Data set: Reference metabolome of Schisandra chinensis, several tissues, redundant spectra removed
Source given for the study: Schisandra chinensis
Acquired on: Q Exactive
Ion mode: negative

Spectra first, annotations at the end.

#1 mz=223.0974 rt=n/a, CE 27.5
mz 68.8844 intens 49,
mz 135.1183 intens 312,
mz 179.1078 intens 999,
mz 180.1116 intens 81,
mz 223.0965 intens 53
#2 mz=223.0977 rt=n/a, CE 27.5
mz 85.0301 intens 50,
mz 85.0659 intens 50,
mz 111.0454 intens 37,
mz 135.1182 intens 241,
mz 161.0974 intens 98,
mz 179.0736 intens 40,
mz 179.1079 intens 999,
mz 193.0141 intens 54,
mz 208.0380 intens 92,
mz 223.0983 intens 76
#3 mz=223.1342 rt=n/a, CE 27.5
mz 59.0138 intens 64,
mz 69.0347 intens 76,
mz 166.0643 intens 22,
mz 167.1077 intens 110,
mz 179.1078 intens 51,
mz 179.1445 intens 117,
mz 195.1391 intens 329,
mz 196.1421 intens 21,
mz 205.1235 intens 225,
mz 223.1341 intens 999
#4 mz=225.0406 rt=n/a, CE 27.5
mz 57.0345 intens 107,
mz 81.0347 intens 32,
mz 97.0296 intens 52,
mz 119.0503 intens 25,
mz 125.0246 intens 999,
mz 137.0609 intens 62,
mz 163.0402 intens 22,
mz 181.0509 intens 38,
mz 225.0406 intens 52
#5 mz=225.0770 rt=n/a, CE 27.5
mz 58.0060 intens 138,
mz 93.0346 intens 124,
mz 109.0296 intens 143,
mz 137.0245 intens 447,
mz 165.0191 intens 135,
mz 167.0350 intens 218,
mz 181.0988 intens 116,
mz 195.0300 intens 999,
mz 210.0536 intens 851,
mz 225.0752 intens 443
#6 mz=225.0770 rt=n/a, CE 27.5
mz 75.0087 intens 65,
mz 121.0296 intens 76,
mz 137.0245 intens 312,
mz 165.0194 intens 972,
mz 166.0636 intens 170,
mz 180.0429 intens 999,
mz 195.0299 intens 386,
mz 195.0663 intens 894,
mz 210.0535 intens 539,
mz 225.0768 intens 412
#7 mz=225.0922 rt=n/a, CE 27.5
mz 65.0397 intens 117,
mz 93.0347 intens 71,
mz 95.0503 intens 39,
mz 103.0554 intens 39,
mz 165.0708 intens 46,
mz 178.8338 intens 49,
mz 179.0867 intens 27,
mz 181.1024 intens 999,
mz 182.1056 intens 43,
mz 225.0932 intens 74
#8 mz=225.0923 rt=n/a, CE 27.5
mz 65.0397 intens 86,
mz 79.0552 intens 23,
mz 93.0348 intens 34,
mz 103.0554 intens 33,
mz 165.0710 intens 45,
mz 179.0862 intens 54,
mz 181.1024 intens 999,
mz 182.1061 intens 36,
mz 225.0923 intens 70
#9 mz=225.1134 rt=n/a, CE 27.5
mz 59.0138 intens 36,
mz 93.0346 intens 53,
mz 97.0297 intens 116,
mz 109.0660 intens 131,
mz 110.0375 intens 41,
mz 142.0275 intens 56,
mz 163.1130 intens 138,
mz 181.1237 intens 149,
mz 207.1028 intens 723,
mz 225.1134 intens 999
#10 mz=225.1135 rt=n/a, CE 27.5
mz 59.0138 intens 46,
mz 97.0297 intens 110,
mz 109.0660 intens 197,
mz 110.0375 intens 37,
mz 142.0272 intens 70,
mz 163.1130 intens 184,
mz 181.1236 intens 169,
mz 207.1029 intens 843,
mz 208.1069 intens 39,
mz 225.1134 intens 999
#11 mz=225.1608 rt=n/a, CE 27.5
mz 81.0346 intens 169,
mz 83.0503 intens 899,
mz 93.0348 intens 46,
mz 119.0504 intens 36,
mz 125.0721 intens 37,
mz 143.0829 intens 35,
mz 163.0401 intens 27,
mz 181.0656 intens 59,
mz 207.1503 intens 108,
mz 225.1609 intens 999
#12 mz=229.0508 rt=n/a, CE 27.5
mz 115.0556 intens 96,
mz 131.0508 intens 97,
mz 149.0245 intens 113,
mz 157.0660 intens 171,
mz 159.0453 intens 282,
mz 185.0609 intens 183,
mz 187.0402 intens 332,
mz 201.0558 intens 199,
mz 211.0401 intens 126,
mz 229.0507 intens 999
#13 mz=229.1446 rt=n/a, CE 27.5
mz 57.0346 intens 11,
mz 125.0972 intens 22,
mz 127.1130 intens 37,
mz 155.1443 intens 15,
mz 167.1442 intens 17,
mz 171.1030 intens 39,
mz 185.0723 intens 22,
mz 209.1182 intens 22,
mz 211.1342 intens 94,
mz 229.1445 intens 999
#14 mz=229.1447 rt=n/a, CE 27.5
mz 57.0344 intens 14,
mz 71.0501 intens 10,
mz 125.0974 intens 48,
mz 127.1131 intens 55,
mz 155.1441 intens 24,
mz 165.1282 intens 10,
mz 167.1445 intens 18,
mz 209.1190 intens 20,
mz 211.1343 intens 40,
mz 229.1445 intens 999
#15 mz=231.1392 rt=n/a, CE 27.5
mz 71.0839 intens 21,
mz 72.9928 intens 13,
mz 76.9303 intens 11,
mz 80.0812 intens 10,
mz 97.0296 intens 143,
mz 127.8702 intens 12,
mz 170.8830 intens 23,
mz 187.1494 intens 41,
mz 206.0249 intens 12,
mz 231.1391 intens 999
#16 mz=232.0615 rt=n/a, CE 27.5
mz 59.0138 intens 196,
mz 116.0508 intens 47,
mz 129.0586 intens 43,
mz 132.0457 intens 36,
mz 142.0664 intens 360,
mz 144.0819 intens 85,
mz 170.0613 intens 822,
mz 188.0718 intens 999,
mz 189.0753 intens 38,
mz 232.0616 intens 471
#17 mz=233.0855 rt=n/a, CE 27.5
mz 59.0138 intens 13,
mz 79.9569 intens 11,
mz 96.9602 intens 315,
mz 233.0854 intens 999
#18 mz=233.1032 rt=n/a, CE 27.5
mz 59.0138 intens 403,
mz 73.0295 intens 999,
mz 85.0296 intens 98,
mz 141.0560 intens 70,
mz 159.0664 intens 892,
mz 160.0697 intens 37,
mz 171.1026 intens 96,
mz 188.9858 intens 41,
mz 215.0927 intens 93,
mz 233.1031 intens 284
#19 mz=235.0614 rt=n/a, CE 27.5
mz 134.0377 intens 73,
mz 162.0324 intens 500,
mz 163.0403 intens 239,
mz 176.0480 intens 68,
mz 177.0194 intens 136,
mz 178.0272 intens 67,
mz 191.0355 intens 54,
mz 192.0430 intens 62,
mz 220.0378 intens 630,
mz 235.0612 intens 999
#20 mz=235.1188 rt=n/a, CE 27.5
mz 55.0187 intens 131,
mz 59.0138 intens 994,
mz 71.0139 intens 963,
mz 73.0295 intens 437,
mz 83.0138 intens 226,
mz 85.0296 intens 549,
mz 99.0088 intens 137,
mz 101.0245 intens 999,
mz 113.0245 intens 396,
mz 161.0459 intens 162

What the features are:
1 (223.0974): Ion C12H15O4-, likely [M-H]- of C12H16O4; structure open. Estimated probability 0.97.
Assigned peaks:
  135.1183 C10H15- (C2O4 lost)
  179.1078 C11H15O2- (CO2 lost)
  223.0965 precursor
2 (223.0977): Ion C12H15O4-, likely [M-H]- of C12H16O4; structure open. Estimated probability 0.97.
Assigned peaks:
  85.0301 C4H5O2- (C8H10O2 lost)
  85.0659 C5H9O- (C7H6O3 lost)
  135.1182 C10H15- (C2O4 lost)
  161.0974 C11H13O- (CH2O3 lost)
  179.1079 C11H15O2- (CO2 lost)
  223.0983 precursor
3 (223.1342): Ion formula C13H19O3-; adduct and structure open. Class: Fatty Acyls.
Assigned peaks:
  59.0138 C2H3O2- (C11H16O lost)
  69.0347 C4H5O- (C9H14O2 lost)
  167.1077 C10H15O2- (C3H4O lost)
  179.1078 C11H15O2- (C2H4O lost)
  179.1445 C12H19O- (CO2 lost)
  195.1391 C12H19O2- (CO lost)
  205.1235 C13H17O2- (H2O lost)
  223.1341 precursor
4 (225.0406): Ion C10H9O6-, likely [M-H]- of C10H10O6; structure open. Estimated probability 1.00.
Assigned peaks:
  57.0345 C3H5O- (C7H4O5 lost)
  97.0296 C5H5O2- (C5H4O4 lost)
  125.0246 C6H5O3- (C4H4O3 lost)
  137.0609 C8H9O2- (C2O4 lost)
  225.0406 precursor
5 (225.0770): Ion formula C11H13O5-; adduct and structure open. Class: Phenols.
Assigned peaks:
  93.0346 C6H5O- (C5H8O4 lost)
  109.0296 C6H5O2- (C5H8O3 lost)
  137.0245 C7H5O3- (C4H8O2 lost)
  165.0191 C8H5O4- (C3H8O lost)
  167.0350 C8H7O4- (C3H6O lost)
  195.0300 C9H7O5- (C2H6 lost)
  210.0536 C10H10O5-•
  225.0752 precursor
6 (225.0770): Ion formula C11H13O5-; adduct and structure open. Class: Organooxygen compounds. Estimated probability 1.00.
Assigned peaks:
  75.0087 C2H3O3- (C9H10O2 lost)
  121.0296 C7H5O2- (C4H8O3 lost)
  137.0245 C7H5O3- (C4H8O2 lost)
  165.0194 C8H5O4- (C3H8O lost)
  166.0636 C9H10O3-•
  180.0429 C9H8O4-•
  195.0299 C9H7O5- (C2H6 lost)
  195.0663 C10H11O4- (CH2O lost)
  210.0535 C10H10O5-•
  225.0768 precursor
7 (225.0922): Ion formula C15H13O2-; adduct and structure open. Estimated probability 1.00.
Assigned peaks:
  65.0397 C5H5- (C10H8O2 lost)
  93.0347 C6H5O- (C9H8O lost)
  165.0708 C13H9- (C2H4O2 lost)
  181.1024 C14H13- (CO2 lost)
  225.0932 precursor
8 (225.0923): Ion formula C15H13O2-; adduct and structure open. Estimated probability 1.00.
Assigned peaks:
  65.0397 C5H5- (C10H8O2 lost)
  165.0710 C13H9- (C2H4O2 lost)
  179.0862 C14H11- (CH2O2 lost)
  181.1024 C14H13- (CO2 lost)
  225.0923 precursor
9 (225.1134): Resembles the [M-H]- spectrum of 5-(4-methyl-5-oxo-2H-furan-3-yl)pentanoic acid (CC1=C(CCCCC(=O)O)COC1=O, m/z 197.0819); the precursor differs by +C2H4. (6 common, 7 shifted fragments) So [M-H]- of C12H18O4. The formula is firmer than the structure.
Assigned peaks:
  59.0138 C2H3O2- (C10H14O2 lost)
  97.0297 C5H5O2- (C7H12O2 lost)
  109.0660 C7H9O- (C5H8O3 lost)
  163.1130 C11H15O- (CH2O3 lost)
  181.1237 C11H17O2- (CO2 lost)
  207.1028 C12H15O3- (H2O lost)
  225.1134 precursor
10 (225.1135): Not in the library, but it fragments like 5-(4-methyl-5-oxo-2H-furan-3-yl)pentanoic acid (CC1=C(CCCCC(=O)O)COC1=O) offset by +28.0313 = +C2H4. 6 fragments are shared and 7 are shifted. Formula C12H18O4, [M-H]-. The link is tentative.
Assigned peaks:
  59.0138 C2H3O2- (C10H14O2 lost)
  97.0297 C5H5O2- (C7H12O2 lost)
  109.0660 C7H9O- (C5H8O3 lost)
  163.1130 C11H15O- (CH2O3 lost)
  181.1236 C11H17O2- (CO2 lost)
  207.1029 C12H15O3- (H2O lost)
  225.1134 precursor
11 (225.1608): Ion C12H21N2O2-, likely [M-H]- of C12H22N2O2; structure open.
Assigned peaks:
  81.0346 C5H5O- (C7H16N2O lost)
  83.0503 C5H7O- (C7H14N2O lost)
  93.0348 C6H5O- (C6H16N2O lost)
  119.0504 C8H7O- (C4H14N2O lost)
  125.0721 C6H9N2O- (C6H12O lost)
  207.1503 C12H19N2O- (H2O lost)
  225.1609 precursor
12 (229.0508): Ion formula C13H9O4-; adduct and structure open.
Assigned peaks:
  115.0556 C9H7- (C4H2O4 lost)
  131.0508 C9H7O- (C4H2O3 lost)
  149.0245 C8H5O3- (C5H4O lost)
  157.0660 C11H9O- (C2O3 lost)
  159.0453 C10H7O2- (C3H2O2 lost)
  185.0609 C12H9O2- (CO2 lost)
  187.0402 C11H7O3- (C2H2O lost)
  201.0558 C12H9O3- (CO lost)
  211.0401 C13H7O3- (H2O lost)
  229.0507 precursor
13 (229.1446): Ion formula C12H21O4-; adduct and structure open. Estimated probability 1.00.
Assigned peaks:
  57.0346 C3H5O- (C9H16O3 lost)
  125.0972 C8H13O- (C4H8O3 lost)
  127.1130 C8H15O- (C4H6O3 lost)
  155.1443 C10H19O- (C2H2O3 lost)
  167.1442 C11H19O- (CH2O3 lost)
  171.1030 C9H15O3- (C3H6O lost)
  211.1342 C12H19O3- (H2O lost)
  229.1445 precursor
14 (229.1447): Ion formula C12H21O4-; adduct and structure open.
Assigned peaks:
  57.0344 C3H5O- (C9H16O3 lost)
  71.0501 C4H7O- (C8H14O3 lost)
  125.0974 C8H13O- (C4H8O3 lost)
  127.1131 C8H15O- (C4H6O3 lost)
  155.1441 C10H19O- (C2H2O3 lost)
  165.1282 C11H17O- (CH2O2 + H2O lost)
  167.1445 C11H19O- (CH2O3 lost)
  211.1343 C12H19O3- (H2O lost)
  229.1445 precursor
15 (231.1392): Ion formula C15H19O2-; adduct and structure open.
Assigned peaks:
  97.0296 C5H5O2- (C10H14 lost)
  187.1494 C14H19- (CO2 lost)
  231.1391 precursor
16 (232.0615): Ion C12H10NO4-, likely [M-H]- of C12H11NO4; structure open.
Ranked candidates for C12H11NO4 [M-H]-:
  O=C1CC(=O)OC2Nc3ccccc3CC2O1, p=0.31
  3-(2-carboxyethyl)-1H-indole-2-carboxylic acid, O=C(O)CCc1c(C(=O)O)[nH]c2ccccc12, p=0.24
  2-(1H-indol-3-yl)butanedioic acid, O=C(O)CC(C(=O)O)c1c[nH]c2ccccc12, p=0.04
  2-[2-(carboxymethyl)-1H-indol-3-yl]acetic acid, O=C(O)Cc1[nH]c2ccccc2c1CC(=O)O, p=0.04
  6-(2-carboxyethyl)-1H-indole-2-carboxylic acid, O=C(O)CCc1ccc2cc(C(=O)O)[nH]c2c1, p=0.04
  not listed, p=0.33
Assigned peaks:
  59.0138 C2H3O2- (C10H7NO2 lost)
  116.0508 C8H6N- (C4H4O4 lost)
  142.0664 C10H8N- (C2H2O4 lost)
  144.0819 C10H10N- (C2O4 lost)
  170.0613 C11H8NO- (CH2O3 lost)
  188.0718 C11H10NO2- (CO2 lost)
  232.0616 precursor
17 (233.0855): Ion C10H17O4S-, likely [M-H]- of C10H18O4S; structure open. Estimated probability 0.96.
Ranked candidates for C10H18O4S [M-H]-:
  [(3E,7E)-deca-3,7-dienyl] hydrogen sulfate, CCC=CCCC=CCCOS(=O)(=O)O, p=0.11
  [(2E)-3,7-dimethylocta-2,6-dienyl] hydrogen sulfate, CC(C)=CCCC(C)=CCOS(=O)(=O)O, p=0.03
  not listed, p=0.86
Assigned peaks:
  59.0138 C2H3O2- (C8H14O2S lost)
  96.9602 HO4S- (C10H16 lost)
  233.0854 precursor
18 (233.1032): Ion formula C10H17O6-; adduct and structure open. Estimated probability 1.00.
Assigned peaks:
  59.0138 C2H3O2- (C8H14O4 lost)
  73.0295 C3H5O2- (C7H12O4 lost)
  85.0296 C4H5O2- (C6H12O4 lost)
  141.0560 C7H9O3- (C3H8O3 lost)
  159.0664 C7H11O4- (C3H6O2 lost)
  171.1026 C9H15O3- (CH2O3 lost)
  215.0927 C10H15O5- (H2O lost)
  233.1031 precursor
19 (235.0614): Level 3: related to the [M-H]- ion of Cytogenin, COc1cc(O)c2c(=O)oc(CO)cc2c1, with +CH2 (+14.0157 Da). 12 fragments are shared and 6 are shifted. That gives C12H12O5 ([M-H]-). The link is tentative.
Assigned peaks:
  134.0377 C8H6O2-•
  162.0324 C9H6O3-•
  163.0403 C9H7O3- (C3H4O2 lost)
  176.0480 C10H8O3-•
  177.0194 C9H5O4- (C3H6O lost)
  178.0272 C9H6O4-•
  191.0355 C10H7O4- (C2H4O lost)
  220.0378 C11H8O5-•
  235.0612 precursor
20 (235.1188): Ion C10H19O6-, likely [M-H]- of C10H20O6; structure open. Class: Organooxygen compounds.
Ranked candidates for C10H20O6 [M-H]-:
  2-(hydroxymethyl)-6-(2-methylpropoxy)oxane-3,4,5-triol, CC(C)COC1OC(CO)C(O)C(O)C1O, p=0.08
  Butyl-a-glucopyranoside, CCCCOC1OC(CO)C(O)C(O)C1O, p=0.05
  2,5-bis(hydroxymethyl)-2-(2-methylpropoxy)oxolane-3,4-diol, CC(C)COC1(CO)OC(CO)C(O)C1O, p=0.03
  not listed, p=0.84
Assigned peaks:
  55.0187 C3H3O- (C7H16O5 lost)
  59.0138 C2H3O2- (C8H16O4 lost)
  71.0139 C3H3O2- (C7H16O4 lost)
  73.0295 C3H5O2- (C7H14O4 lost)
  83.0138 C4H3O2- (C6H16O4 lost)
  85.0296 C4H5O2- (C6H14O4 lost)
  99.0088 C4H3O3- (C6H16O3 lost)
  101.0245 C4H5O3- (C6H14O3 lost)
  113.0245 C5H5O3- (C5H14O3 lost)
  161.0459 C6H9O5- (C4H10O lost)
